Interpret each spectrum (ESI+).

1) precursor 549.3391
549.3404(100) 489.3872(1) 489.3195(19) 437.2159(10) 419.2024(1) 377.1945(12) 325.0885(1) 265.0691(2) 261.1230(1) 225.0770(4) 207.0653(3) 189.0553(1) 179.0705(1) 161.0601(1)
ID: Unassigned. It comes off at 5.7 min.

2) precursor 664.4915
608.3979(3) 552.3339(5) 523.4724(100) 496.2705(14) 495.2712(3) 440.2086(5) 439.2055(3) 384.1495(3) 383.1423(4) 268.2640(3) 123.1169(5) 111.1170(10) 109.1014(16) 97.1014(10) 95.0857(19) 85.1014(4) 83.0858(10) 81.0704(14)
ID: phosphatidylethanolamine; PE 30:0; C35H70NO8P; [M+H]+. Only the total of carbons and double bonds is known. It comes off at 5.7 min.
Fragment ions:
81.0704: C6H9+
83.0858: C6H11+
95.0857: C7H11+
97.1014: C7H13+
109.1014: C8H13+
111.1170: C8H15+
123.1169: C9H15+
523.4724: C33H63O4+

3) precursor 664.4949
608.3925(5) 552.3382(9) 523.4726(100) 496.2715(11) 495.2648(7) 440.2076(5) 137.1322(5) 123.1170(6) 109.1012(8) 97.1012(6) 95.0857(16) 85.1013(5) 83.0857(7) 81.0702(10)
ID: Lipid: PE 30:0 (C35H70NO8P, [M+H]+). It comes off at 5.7 min.
Fragment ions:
81.0702: C6H9+
83.0857: C6H11+
85.1013: C6H13+
95.0857: C7H11+
97.1012: C7H13+
109.1012: C8H13+
123.1170: C9H15+
137.1322: C10H17+
523.4726: C33H63O4+

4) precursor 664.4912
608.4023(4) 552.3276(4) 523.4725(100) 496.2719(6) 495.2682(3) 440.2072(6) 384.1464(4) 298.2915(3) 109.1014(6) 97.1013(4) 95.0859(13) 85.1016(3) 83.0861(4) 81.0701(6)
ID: Fragments are those of a phosphatidylethanolamine. Mass fits PE 30:0, C35H70NO8P, as [M+H]+. It comes off at 5.8 min.
Fragment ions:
81.0701: C6H9+
95.0859: C7H11+
109.1014: C8H13+
523.4725: C33H63O4+

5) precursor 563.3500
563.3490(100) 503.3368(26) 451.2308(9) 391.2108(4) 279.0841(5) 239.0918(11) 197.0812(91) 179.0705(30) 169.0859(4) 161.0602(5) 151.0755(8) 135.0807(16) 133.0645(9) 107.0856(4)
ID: Formula only (level 4): C32H51O6P, [M+H]+. It comes off at 5.9 min.
Fragment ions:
107.0856: C8H11+
133.0645: C9H9O+
135.0807: C9H11O+
151.0755: C9H11O2+
161.0602: C10H9O2+
169.0859: C9H13O3+
179.0705: C10H11O3+
563.3490: precursor

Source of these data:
Organism or sample type: Bacillus subtilis
Mass spectrometer: Q Exactive
Medium: LB
Material: whole cells
Data set: Bacilus subtilis fungus interaction II
Tags: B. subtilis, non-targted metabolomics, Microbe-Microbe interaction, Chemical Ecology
